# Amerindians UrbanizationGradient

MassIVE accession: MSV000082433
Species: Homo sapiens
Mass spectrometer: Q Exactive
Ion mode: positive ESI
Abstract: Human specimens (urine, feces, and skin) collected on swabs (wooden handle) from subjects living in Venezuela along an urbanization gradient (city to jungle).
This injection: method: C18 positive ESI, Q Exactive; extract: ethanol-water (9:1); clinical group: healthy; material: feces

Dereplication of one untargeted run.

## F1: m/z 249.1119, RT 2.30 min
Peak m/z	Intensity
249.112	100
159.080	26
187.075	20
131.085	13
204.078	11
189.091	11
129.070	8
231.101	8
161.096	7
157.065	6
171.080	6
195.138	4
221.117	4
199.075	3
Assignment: Composition C14H17O4+; not identified further. Estimated probability 1.00.
Assigned peaks: m/z 129.070 C10H9+; m/z 131.085 C10H11+; m/z 157.065 C11H9O+ (C3H8O3 lost); m/z 159.080 C11H11O+ (C3H6O3 lost); m/z 161.096 C11H13O+ (C3H4O3 lost); m/z 171.080 C12H11O+ (C2H6O3 lost); m/z 187.075 C12H11O2+ (C2H6O2 lost); m/z 189.091 C12H13O2+ (C2H4O2 lost); m/z 199.075 C13H11O2+ (CH6O2 lost); m/z 204.078 C12H12O3+•; m/z 221.117 C13H17O3+ (CO lost); m/z 231.101 C14H15O3+ (H2O lost); m/z 249.112 C14H17O4+ precursor

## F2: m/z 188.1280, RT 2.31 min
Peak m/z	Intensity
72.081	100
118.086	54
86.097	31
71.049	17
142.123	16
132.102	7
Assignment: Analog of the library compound (CCCC(NC(=O)CC)C(=O)O); mass difference +14.0157, +CH2. Ion C9H18NO3+, neutral C9H17NO3. Likely change: one more CH2 (methylated form or homolog). Treat the relationship as a lead only.
Assigned peaks: m/z 71.049 C4H7O+; m/z 72.081 C4H10N+; m/z 86.097 C5H12N+; m/z 118.086 C5H12NO2+ (C4H6O lost); m/z 132.102 C6H14NO2+ (C3H4O lost); m/z 142.123 C8H16NO+ (CH2O2 lost)

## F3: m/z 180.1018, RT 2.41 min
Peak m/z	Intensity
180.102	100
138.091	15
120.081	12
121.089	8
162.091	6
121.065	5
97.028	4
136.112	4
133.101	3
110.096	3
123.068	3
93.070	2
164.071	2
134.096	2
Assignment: Composition C10H14NO2+; not identified further. Estimated probability 0.99.
Assigned peaks: m/z 93.070 C7H9+ (C3H5NO2 lost); m/z 97.028 C5H5O2+ (C5H9N lost); m/z 110.096 C7H12N+ (C3H2O2 lost); m/z 120.081 C8H10N+ (C2H4O2 lost); m/z 121.065 C8H9O+ (C2H5NO lost); m/z 123.068 C7H9NO+•; m/z 134.096 C9H12N+ (CH2O2 lost); m/z 136.112 C9H14N+ (CO2 lost); m/z 138.091 C8H12NO+ (C2H2O lost); m/z 162.091 C10H12NO+ (H2O lost); m/z 164.071 C9H10NO2+ (CH4 lost); m/z 180.102 C10H14NO2+ precursor

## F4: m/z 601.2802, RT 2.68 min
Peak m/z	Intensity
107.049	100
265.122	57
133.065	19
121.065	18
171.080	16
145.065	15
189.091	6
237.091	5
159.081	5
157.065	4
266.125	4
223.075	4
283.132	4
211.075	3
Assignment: Unknown.

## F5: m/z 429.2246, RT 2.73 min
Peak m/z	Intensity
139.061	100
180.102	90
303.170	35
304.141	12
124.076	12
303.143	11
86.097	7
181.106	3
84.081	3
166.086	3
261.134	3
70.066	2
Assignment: Not annotated.

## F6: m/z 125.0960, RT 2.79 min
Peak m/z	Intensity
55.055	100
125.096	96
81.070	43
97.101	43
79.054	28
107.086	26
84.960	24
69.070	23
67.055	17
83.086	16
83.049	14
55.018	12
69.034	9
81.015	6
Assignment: Composition C8H13O+; not identified further. Estimated probability 1.00.
Assigned peaks: m/z 55.018 C3H3O+ (C5H10 lost); m/z 55.055 C4H7+ (C4H6O lost); m/z 67.055 C5H7+ (C3H6O lost); m/z 69.034 C4H5O+ (C4H8 lost); m/z 69.070 C5H9+ (C3H4O lost); m/z 79.054 C6H7+ (C2H6O lost); m/z 81.070 C6H9+ (C2H4O lost); m/z 83.049 C5H7O+ (C3H6 lost); m/z 83.086 C6H11+ (C2H2O lost); m/z 97.101 C7H13+ (CO lost); m/z 107.086 C8H11+ (H2O lost); m/z 125.096 C8H13O+ precursor

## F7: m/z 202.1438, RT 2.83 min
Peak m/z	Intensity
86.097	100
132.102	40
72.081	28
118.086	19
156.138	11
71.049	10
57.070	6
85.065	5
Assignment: Ion C10H20NO3+, likely [M+H]+ of C10H19NO3; structure open. Likely class: Carboxylic acids and derivatives. Estimated probability 0.99.
Assigned peaks: m/z 57.070 C4H9+; m/z 71.049 C4H7O+; m/z 72.081 C4H10N+; m/z 85.065 C5H9O+; m/z 86.097 C5H12N+; m/z 118.086 C5H12NO2+ (C5H8O lost); m/z 132.102 C6H14NO2+ (C4H6O lost); m/z 156.138 C9H18NO+ (CH2O2 lost)

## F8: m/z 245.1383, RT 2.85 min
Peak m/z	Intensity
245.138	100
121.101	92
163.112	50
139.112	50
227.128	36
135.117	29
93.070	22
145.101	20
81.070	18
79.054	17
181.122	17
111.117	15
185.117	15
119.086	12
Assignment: Ion C12H21O5+, likely [M+H]+ of C12H20O5; structure open. Estimated probability 0.94.
Ranked candidates for C12H20O5 [M+H]+: Pandangolide 1a, CC1CCCCCC(O)C(=O)C(O)CC(=O)O1: 0.09; 6-[5-(carboxymethyl)oxolan-2-yl]hexanoic acid, O=C(O)CCCCCC1CCC(CC(=O)O)O1: 0.05; O=C(O)CCCCCCCC1OC(=O)CC1O: 0.03; something else: 0.83
Assigned peaks: m/z 79.054 C6H7+; m/z 81.070 C6H9+; m/z 93.070 C7H9+; m/z 111.117 C8H15+; m/z 119.086 C9H11+; m/z 135.117 C10H15+; m/z 139.112 C9H15O+; m/z 145.101 C11H13+; m/z 163.112 C11H15O+ (CH6O4 lost); m/z 181.122 C11H17O2+ (CH2O2 + H2O lost); m/z 185.117 C10H17O3+ (C2H4O2 lost); m/z 227.128 C12H19O4+ (H2O lost); m/z 245.138 C12H21O5+ precursor

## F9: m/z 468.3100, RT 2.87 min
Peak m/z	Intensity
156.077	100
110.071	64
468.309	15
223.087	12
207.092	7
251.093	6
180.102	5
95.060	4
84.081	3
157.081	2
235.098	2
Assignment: Composition C24H42N3O6+; not identified further. Likely class: Carboxylic acids and derivatives. Estimated probability 1.00.
Assigned peaks: m/z 110.071 C5H8N3+; m/z 156.077 C6H10N3O2+; m/z 180.102 C10H14NO2+; m/z 207.092 C14H11N2+; m/z 223.087 C14H11N2O+; m/z 251.093 C13H15O5+; m/z 468.309 C24H42N3O6+ precursor

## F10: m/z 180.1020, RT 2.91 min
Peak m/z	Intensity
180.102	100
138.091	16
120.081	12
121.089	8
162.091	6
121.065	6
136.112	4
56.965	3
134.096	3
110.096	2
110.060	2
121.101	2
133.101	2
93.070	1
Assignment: Composition C10H14NO2+; not identified further. Estimated probability 0.99.
Assigned peaks: m/z 93.070 C7H9+ (C3H5NO2 lost); m/z 110.060 C6H8NO+ (C4H6O lost); m/z 110.096 C7H12N+ (C3H2O2 lost); m/z 120.081 C8H10N+ (C2H4O2 lost); m/z 121.065 C8H9O+ (C2H5NO lost); m/z 134.096 C9H12N+ (CH2O2 lost); m/z 136.112 C9H14N+ (CO2 lost); m/z 138.091 C8H12NO+ (C2H2O lost); m/z 162.091 C10H12NO+ (H2O lost); m/z 180.102 C10H14NO2+ precursor

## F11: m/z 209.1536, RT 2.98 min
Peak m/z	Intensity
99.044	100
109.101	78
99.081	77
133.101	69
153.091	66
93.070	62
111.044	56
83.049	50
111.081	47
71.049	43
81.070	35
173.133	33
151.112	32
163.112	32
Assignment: Ion C13H21O2+, likely [M+H]+ of C13H20O2; structure open. Estimated probability 0.81.
Assigned peaks: m/z 71.049 C4H7O+; m/z 81.070 C6H9+; m/z 83.049 C5H7O+; m/z 93.070 C7H9+; m/z 99.044 C5H7O2+; m/z 99.081 C6H11O+; m/z 109.101 C8H13+; m/z 111.044 C6H7O2+ (C7H14 lost); m/z 111.081 C7H11O+ (C6H10O lost); m/z 133.101 C10H13+ (C3H8O2 lost); m/z 151.112 C10H15O+ (C3H6O lost); m/z 153.091 C9H13O2+ (C4H8 lost); m/z 163.112 C11H15O+ (C2H6O lost); m/z 173.133 C13H17+ (2 H2O lost)

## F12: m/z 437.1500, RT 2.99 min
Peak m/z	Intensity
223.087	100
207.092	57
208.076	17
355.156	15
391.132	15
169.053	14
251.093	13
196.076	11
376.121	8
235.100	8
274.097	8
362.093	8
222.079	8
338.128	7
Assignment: Level 3: related to the [M+H]+ ion of Losartan Carboxaldehyde, CCCCc1nc(Cl)c(C=O)n1Cc1ccc(-c2ccccc2-c2nn[nH]n2)cc1, with +O (+15.9949 Da). So [M+H]+ of C22H21ClN6O2. The link is tentative.
Assigned peaks: m/z 169.053 C8H10ClN2+; m/z 196.076 C13H10NO+; m/z 207.092 C14H11N2+; m/z 208.076 C14H10NO+; m/z 223.087 C14H11N2O+; m/z 235.100 C13H16ClN2+; m/z 251.093 C14H11N4O+; m/z 274.097 C17H12N3O+; m/z 355.156 C22H19N4O+ (H3ClN2O lost)

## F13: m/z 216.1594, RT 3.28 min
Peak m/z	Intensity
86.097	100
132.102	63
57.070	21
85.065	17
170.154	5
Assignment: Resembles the [M+H]+ spectrum of Leu-C7:0 (CCCCCCC(=O)NC(CC(C)C)C(=O)O, m/z 244.1907); the precursor differs by -C2H4. Formula C11H21NO3, [M+H]+.
Assigned peaks: m/z 57.070 C4H9+; m/z 85.065 C5H9O+; m/z 86.097 C5H12N+; m/z 132.102 C6H14NO2+ (C5H8O lost); m/z 170.154 C10H20NO+ (CH2O2 lost)

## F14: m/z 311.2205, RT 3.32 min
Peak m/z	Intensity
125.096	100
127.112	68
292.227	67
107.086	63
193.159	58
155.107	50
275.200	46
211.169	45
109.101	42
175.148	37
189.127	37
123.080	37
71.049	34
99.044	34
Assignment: Composition C18H31O4+; not identified further. Estimated probability 1.00.
Assigned peaks: m/z 71.049 C4H7O+; m/z 99.044 C5H7O2+; m/z 107.086 C8H11+; m/z 109.101 C8H13+; m/z 123.080 C8H11O+; m/z 125.096 C8H13O+; m/z 127.112 C8H15O+; m/z 155.107 C9H15O2+; m/z 175.148 C13H19+; m/z 193.159 C13H21O+; m/z 211.169 C13H23O2+; m/z 275.200 C18H27O2+ (2 H2O lost)

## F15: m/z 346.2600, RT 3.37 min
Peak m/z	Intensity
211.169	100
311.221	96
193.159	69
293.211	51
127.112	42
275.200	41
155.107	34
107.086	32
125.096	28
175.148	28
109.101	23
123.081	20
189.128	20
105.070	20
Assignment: Ion C18H36NO5+, likely [M+NH4]+ of C18H32O5; structure open. Estimated probability 0.91.
Assigned peaks: m/z 105.070 C8H9+; m/z 107.086 C8H11+; m/z 109.101 C8H13+; m/z 123.081 C8H11O+; m/z 125.096 C8H13O+; m/z 127.112 C8H15O+; m/z 155.107 C9H15O2+; m/z 175.148 C13H19+; m/z 189.128 C13H17O+; m/z 211.169 C13H23O2+; m/z 275.200 C18H27O2+ (H9NO3 lost); m/z 293.211 C18H29O3+ (2 H2O + NH3 lost); m/z 311.221 C18H31O4+ (H2O + NH3 lost)

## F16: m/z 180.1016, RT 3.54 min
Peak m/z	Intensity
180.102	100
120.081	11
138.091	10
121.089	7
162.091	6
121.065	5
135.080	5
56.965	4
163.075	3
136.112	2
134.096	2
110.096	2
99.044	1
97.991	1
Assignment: Composition C10H14NO2+; not identified further. Estimated probability 0.99.
Assigned peaks: m/z 99.044 C5H7O2+ (C5H7N lost); m/z 110.096 C7H12N+ (C3H2O2 lost); m/z 120.081 C8H10N+ (C2H4O2 lost); m/z 121.065 C8H9O+ (C2H5NO lost); m/z 134.096 C9H12N+ (CH2O2 lost); m/z 135.080 C9H11O+ (CH3NO lost); m/z 136.112 C9H14N+ (CO2 lost); m/z 138.091 C8H12NO+ (C2H2O lost); m/z 162.091 C10H12NO+ (H2O lost); m/z 163.075 C10H11O2+ (NH3 lost); m/z 180.102 C10H14NO2+ precursor

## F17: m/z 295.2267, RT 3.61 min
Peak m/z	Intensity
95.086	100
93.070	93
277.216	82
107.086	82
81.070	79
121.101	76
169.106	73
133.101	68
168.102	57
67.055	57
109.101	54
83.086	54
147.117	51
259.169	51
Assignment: Composition C18H31O3+; not identified further. Estimated probability 1.00.
Assigned peaks: m/z 67.055 C5H7+; m/z 81.070 C6H9+; m/z 83.086 C6H11+; m/z 93.070 C7H9+; m/z 95.086 C7H11+; m/z 107.086 C8H11+; m/z 109.101 C8H13+; m/z 133.101 C10H13+; m/z 147.117 C11H15+; m/z 277.216 C18H29O2+ (H2O lost)

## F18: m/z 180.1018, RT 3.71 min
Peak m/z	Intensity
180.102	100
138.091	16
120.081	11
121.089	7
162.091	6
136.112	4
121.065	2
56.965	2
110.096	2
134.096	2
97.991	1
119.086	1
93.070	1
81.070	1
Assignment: Composition C10H14NO2+; not identified further. May be an in-source fragment. Estimated probability 0.99.
Assigned peaks: m/z 81.070 C6H9+ (C4H5NO2 lost); m/z 93.070 C7H9+ (C3H5NO2 lost); m/z 110.096 C7H12N+ (C3H2O2 lost); m/z 119.086 C9H11+ (CH3NO2 lost); m/z 120.081 C8H10N+ (C2H4O2 lost); m/z 121.065 C8H9O+ (C2H5NO lost); m/z 134.096 C9H12N+ (CH2O2 lost); m/z 136.112 C9H14N+ (CO2 lost); m/z 138.091 C8H12NO+ (C2H2O lost); m/z 162.091 C10H12NO+ (H2O lost); m/z 180.102 C10H14NO2+ precursor

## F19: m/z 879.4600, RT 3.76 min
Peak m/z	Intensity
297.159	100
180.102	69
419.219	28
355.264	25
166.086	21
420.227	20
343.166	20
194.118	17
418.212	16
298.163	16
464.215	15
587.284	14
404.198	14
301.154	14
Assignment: Unknown.

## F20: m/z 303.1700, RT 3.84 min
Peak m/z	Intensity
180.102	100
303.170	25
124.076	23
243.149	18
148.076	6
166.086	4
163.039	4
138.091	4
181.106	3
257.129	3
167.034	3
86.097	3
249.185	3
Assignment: Composition C17H23N2O3+; not identified further. Likely class: Tetrapyrroles and derivatives. May be an in-source fragment. Estimated probability 0.97.
Assigned peaks: m/z 124.076 C7H10NO+; m/z 148.076 C9H10NO+; m/z 166.086 C9H12NO2+; m/z 180.102 C10H14NO2+; m/z 243.149 C15H19N2O+ (C2H4O2 lost); m/z 303.170 C17H23N2O3+ precursor

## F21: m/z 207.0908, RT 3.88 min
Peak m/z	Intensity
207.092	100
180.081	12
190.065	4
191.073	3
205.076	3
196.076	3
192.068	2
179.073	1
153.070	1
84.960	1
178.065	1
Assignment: Composition C14H11N2+; not identified further. Estimated probability 1.00.
Assigned peaks: m/z 153.070 C12H9+ (C2H2N2 lost); m/z 178.065 C13H8N+ (CH3N lost); m/z 180.081 C13H10N+ (HCN lost); m/z 190.065 C14H8N+ (NH3 lost); m/z 191.073 C14H9N+•; m/z 192.068 C13H8N2+•; m/z 207.092 C14H11N2+ precursor

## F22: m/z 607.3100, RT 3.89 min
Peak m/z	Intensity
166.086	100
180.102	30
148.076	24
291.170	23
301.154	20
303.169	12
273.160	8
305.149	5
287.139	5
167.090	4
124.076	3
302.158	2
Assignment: Composition C33H43N4O7+; not identified further. Likely class: Tetrapyrroles and derivatives. Estimated probability 0.97.
Assigned peaks: m/z 148.076 C9H10NO+; m/z 166.086 C9H12NO2+; m/z 180.102 C10H14NO2+; m/z 273.160 C16H21N2O2+; m/z 287.139 C16H19N2O3+; m/z 291.170 C16H23N2O3+; m/z 301.154 C17H21N2O3+; m/z 303.169 C17H23N2O3+; m/z 305.149 C16H21N2O4+

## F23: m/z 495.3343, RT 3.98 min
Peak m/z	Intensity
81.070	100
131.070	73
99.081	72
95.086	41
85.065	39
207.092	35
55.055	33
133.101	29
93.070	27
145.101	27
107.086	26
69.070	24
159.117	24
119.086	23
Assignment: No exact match. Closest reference: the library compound, CC(CC(O)C(C)(O)C1CCC2(O)C3=CC(=O)C4CC(O)C(O)CC4(C)C3CCC12C)C(C)(O)CO ([M+H]+ 511.3265), shifted by -15.9949 (-O). That gives C28H46O7 ([M+H]+). Treat the relationship as a lead only.
Assigned peaks: m/z 55.055 C4H7+; m/z 69.070 C5H9+; m/z 81.070 C6H9+; m/z 85.065 C5H9O+; m/z 93.070 C7H9+; m/z 95.086 C7H11+; m/z 99.081 C6H11O+; m/z 107.086 C8H11+; m/z 119.086 C9H11+; m/z 133.101 C10H13+; m/z 145.101 C11H13+; m/z 159.117 C12H15+

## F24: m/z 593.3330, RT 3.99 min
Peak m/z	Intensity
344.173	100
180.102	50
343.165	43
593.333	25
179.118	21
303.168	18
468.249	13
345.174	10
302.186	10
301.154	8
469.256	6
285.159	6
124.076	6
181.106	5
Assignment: Ion C33H45N4O6+, likely [M+H]+ of C33H44N4O6; structure open. Likely class: Tetrapyrroles and derivatives. Estimated probability 0.97.
Ranked candidates for C33H44N4O6 [M+H]+: Urobilinogen, CCC1=C(C)C(Cc2[nH]c(Cc3[nH]c(CC4NC(=O)C(C)=C4CC)c(C)c3CCC(=O)O)c(CCC(=O)O)c2C)NC1=O: 0.30; CCC=C(C)C(Cc1[nH]c(C=C2N=C(CC3NC(=O)C(C)=C3CC)C(C)=C2CCC(=O)O)c(CCC(=O)O)c1C)NC=O: 0.05; something else: 0.65
Assigned peaks: m/z 124.076 C7H10NO+; m/z 179.118 C10H15N2O+; m/z 180.102 C10H14NO2+; m/z 285.159 C17H21N2O2+; m/z 301.154 C17H21N2O3+; m/z 302.186 C17H24N3O2+; m/z 343.165 C19H23N2O4+; m/z 344.173 C19H24N2O4+•; m/z 468.249 C26H34N3O5+; m/z 469.256 C28H37O6+; m/z 593.333 C33H45N4O6+ precursor

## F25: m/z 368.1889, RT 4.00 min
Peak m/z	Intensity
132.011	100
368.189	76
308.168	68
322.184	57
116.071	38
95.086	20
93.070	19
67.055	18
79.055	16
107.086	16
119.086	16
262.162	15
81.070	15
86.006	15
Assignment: Ion C19H30NO4S+, likely [M+H]+ of C19H29NO4S; structure open. Estimated probability 0.91.
Assigned peaks: m/z 67.055 C5H7+; m/z 79.055 C6H7+; m/z 81.070 C6H9+; m/z 86.006 C3H4NS+; m/z 93.070 C7H9+; m/z 95.086 C7H11+; m/z 107.086 C8H11+; m/z 116.071 C5H10NO2+; m/z 119.086 C9H11+; m/z 132.011 C4H6NO2S+; m/z 262.162 C16H24NS+; m/z 308.168 C17H26NO2S+ (C2H4O2 lost); m/z 322.184 C18H28NO2S+ (CH2O2 lost); m/z 368.189 C19H30NO4S+ precursor

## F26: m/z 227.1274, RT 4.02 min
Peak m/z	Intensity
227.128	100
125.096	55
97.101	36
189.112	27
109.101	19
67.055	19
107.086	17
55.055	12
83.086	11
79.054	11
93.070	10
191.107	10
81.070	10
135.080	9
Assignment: Composition C12H19O4+; not identified further. Estimated probability 1.00.
Assigned peaks: m/z 55.055 C4H7+; m/z 67.055 C5H7+; m/z 79.054 C6H7+; m/z 81.070 C6H9+; m/z 83.086 C6H11+; m/z 93.070 C7H9+; m/z 97.101 C7H13+; m/z 107.086 C8H11+; m/z 109.101 C8H13+; m/z 125.096 C8H13O+; m/z 135.080 C9H11O+ (C3H8O3 lost); m/z 189.112 C9H17O4+ (C3H2 lost); m/z 191.107 C12H15O2+ (2 H2O lost); m/z 227.128 C12H19O4+ precursor

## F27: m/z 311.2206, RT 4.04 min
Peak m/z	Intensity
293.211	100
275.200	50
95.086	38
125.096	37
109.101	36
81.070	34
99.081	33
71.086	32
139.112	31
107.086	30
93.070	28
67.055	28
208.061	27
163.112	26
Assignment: Composition C18H31O4+; not identified further. Estimated probability 1.00.
Assigned peaks: m/z 67.055 C5H7+; m/z 71.086 C5H11+; m/z 81.070 C6H9+; m/z 93.070 C7H9+; m/z 95.086 C7H11+; m/z 99.081 C6H11O+; m/z 107.086 C8H11+; m/z 109.101 C8H13+; m/z 125.096 C8H13O+; m/z 139.112 C9H15O+; m/z 163.112 C11H15O+; m/z 275.200 C18H27O2+ (2 H2O lost); m/z 293.211 C18H29O3+ (H2O lost)

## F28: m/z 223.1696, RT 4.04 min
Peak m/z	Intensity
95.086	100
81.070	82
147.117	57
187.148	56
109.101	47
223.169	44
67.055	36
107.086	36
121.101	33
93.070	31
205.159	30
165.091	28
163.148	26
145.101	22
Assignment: Composition C14H23O2+; not identified further. Estimated probability 1.00.
Assigned peaks: m/z 67.055 C5H7+; m/z 81.070 C6H9+; m/z 93.070 C7H9+; m/z 95.086 C7H11+; m/z 107.086 C8H11+; m/z 109.101 C8H13+; m/z 145.101 C11H13+ (C3H10O2 lost); m/z 147.117 C11H15+ (C3H8O2 lost); m/z 163.148 C12H19+ (C2H4O2 lost); m/z 165.091 C10H13O2+ (C4H10 lost); m/z 187.148 C14H19+ (2 H2O lost); m/z 205.159 C14H21O+ (H2O lost); m/z 223.169 C14H23O2+ precursor

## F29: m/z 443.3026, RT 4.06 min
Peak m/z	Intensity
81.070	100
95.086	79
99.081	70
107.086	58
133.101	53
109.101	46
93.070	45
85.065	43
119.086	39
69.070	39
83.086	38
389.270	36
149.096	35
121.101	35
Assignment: Formula only (level 4): C24H42O7, [M+H]+.
Assigned peaks: m/z 69.070 C5H9+; m/z 81.070 C6H9+; m/z 83.086 C6H11+; m/z 85.065 C5H9O+; m/z 93.070 C7H9+; m/z 95.086 C7H11+; m/z 99.081 C6H11O+; m/z 107.086 C8H11+; m/z 109.101 C8H13+; m/z 119.086 C9H11+; m/z 133.101 C10H13+; m/z 149.096 C10H13O+; m/z 389.270 C24H37O4+ (3 H2O lost)

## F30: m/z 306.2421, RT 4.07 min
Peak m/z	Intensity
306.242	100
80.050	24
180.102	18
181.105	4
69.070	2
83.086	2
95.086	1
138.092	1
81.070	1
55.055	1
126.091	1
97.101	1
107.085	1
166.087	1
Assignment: Composition C19H32NO2+; not identified further. Estimated probability 1.00.
Ranked candidates for C19H32NO2 [M]+: 14-pyridin-1-ium-1-yltetradecanoic acid, O=C(O)CCCCCCCCCCCCC[n+]1ccccc1: 0.27; something else: 0.73
Assigned peaks: m/z 55.055 C4H7+; m/z 69.070 C5H9+; m/z 80.050 C5H6N+; m/z 81.070 C6H9+; m/z 83.086 C6H11+; m/z 95.086 C7H11+; m/z 97.101 C7H13+; m/z 107.085 C8H11+; m/z 126.091 C7H12NO+; m/z 138.092 C8H12NO+; m/z 166.087 C9H12NO2+; m/z 180.102 C10H14NO2+; m/z 306.242 C19H32NO2+ precursor

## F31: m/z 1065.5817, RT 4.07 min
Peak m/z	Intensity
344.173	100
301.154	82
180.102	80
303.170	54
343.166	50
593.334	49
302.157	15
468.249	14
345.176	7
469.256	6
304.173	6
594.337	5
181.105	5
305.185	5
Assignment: No annotation.

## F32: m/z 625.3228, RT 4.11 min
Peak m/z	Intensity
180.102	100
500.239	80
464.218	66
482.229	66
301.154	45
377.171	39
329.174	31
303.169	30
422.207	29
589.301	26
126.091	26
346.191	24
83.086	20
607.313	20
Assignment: Ion C33H45N4O8+, likely [M+H]+ of C33H44N4O8; structure open. Likely class: Tetrapyrroles and derivatives. Estimated probability 0.94.
Assigned peaks: m/z 83.086 C6H11+; m/z 126.091 C7H12NO+; m/z 180.102 C10H14NO2+; m/z 301.154 C17H21N2O3+; m/z 303.169 C17H23N2O3+; m/z 346.191 C22H24N3O+; m/z 377.171 C19H25N2O6+; m/z 422.207 C24H28N3O4+; m/z 464.218 C26H30N3O5+; m/z 482.229 C26H32N3O6+; m/z 500.239 C26H34N3O7+; m/z 589.301 C33H41N4O6+ (2 H2O lost); m/z 607.313 C33H43N4O7+ (H2O lost)

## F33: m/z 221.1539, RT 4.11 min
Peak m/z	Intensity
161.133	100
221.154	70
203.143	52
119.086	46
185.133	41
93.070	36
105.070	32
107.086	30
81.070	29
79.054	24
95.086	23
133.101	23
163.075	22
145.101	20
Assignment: Composition C14H21O2+; not identified further. Estimated probability 1.00.
Assigned peaks: m/z 79.054 C6H7+; m/z 81.070 C6H9+; m/z 93.070 C7H9+; m/z 95.086 C7H11+; m/z 105.070 C8H9+; m/z 107.086 C8H11+; m/z 119.086 C9H11+; m/z 133.101 C10H13+ (C4H8O2 lost); m/z 145.101 C11H13+ (C3H8O2 lost); m/z 161.133 C12H17+ (C2H4O2 lost); m/z 163.075 C10H11O2+ (C4H10 lost); m/z 185.133 C14H17+ (2 H2O lost); m/z 203.143 C14H19O+ (H2O lost); m/z 221.154 C14H21O2+ precursor
